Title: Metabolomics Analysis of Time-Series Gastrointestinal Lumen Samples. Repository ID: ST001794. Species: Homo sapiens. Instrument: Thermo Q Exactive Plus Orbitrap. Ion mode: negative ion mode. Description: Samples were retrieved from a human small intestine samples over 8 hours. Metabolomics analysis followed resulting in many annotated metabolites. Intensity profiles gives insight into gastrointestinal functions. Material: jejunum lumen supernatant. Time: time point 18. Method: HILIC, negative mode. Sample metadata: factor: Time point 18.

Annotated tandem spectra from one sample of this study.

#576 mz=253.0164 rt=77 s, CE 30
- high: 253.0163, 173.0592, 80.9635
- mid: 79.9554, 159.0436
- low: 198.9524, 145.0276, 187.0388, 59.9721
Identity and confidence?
Ion C11H9O5S-, likely [M-H]- of C11H10O5S; structure open.
Ranked candidates for C11H10O5S [M-H]-: 15% Cc1cc(OS(=O)(=O)O)c2ccccc2c1O (in silico); 6% 1,4-dihydroxy-3-methylnaphthalene-2-sulfonic acid, Cc1c(S(=O)(=O)O)c(O)c2ccccc2c1O; 4% menadione sulfonic acid, CC1(S(=O)(=O)O)CC(=O)c2ccccc2C1=O; 3% (4-hydroxy-2-methylnaphthalen-1-yl) hydrogen sulfate, Cc1cc(O)c2ccccc2c1OS(=O)(=O)O (in silico); 72% none of these
Assigned peaks: m/z 253.0163 C11H9O5S- precursor; m/z 187.0388 C11H7O3- loss of H2O2S; m/z 173.0592 C11H9O2- loss of SO3; m/z 159.0436 C10H7O2- loss of CH2O3S; m/z 145.0276 C9H5O2-; m/z 80.9635 HO3S-

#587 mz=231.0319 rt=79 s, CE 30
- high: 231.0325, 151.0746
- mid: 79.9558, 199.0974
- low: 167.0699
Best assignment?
Ion C9H11O5S-, likely [M-H]- of C9H12O5S; structure open.
Assigned peaks: m/z 231.0325 C9H11O5S- precursor; m/z 167.0699 C9H11O3- loss of O2S; m/z 151.0746 C9H11O2- loss of SO3

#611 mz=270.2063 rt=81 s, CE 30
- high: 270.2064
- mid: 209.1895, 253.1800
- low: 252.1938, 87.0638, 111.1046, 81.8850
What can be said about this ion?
Ion C15H28NO3-, likely [M-H]- of C15H29NO3; structure open.
Ranked candidates for C15H29NO3 [M-H]-: 20% 15-amino-15-oxopentadecanoic acid, NC(=O)CCCCCCCCCCCCCC(=O)O (in silico); 80% none of these
Assigned peaks: m/z 270.2064 C15H28NO3- precursor; m/z 252.1938 C15H26NO2- loss of H2O; m/z 209.1895 C14H25O- loss of CH3NO2

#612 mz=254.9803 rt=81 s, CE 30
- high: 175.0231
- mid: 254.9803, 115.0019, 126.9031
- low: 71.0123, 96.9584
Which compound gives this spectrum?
Ion C6H7O9S-, likely [M-H]- of C6H8O9S; structure open.
Ranked candidates for C6H8O9S [M-H]-: 24% ascorbic acid 2-sulfate, O=C1OC(C(O)CO)C(O)=C1OS(=O)(=O)O; 8% Ascorbic acid 3-sulfate, O=C1OC(C(O)CO)C(OS(=O)(=O)O)=C1O; 68% none of these
Assigned peaks: m/z 254.9803 C6H7O9S- precursor; m/z 175.0231 C6H7O6- loss of SO3; m/z 115.0019 C4H3O4-; m/z 71.0123 C3H3O2-

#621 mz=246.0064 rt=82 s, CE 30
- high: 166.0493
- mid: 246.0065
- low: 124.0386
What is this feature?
Ion C8H8NO6S-, likely [M-H]- of C8H9NO6S; structure open.
Assigned peaks: m/z 246.0065 C8H8NO6S- precursor; m/z 166.0493 C8H8NO3- loss of SO3
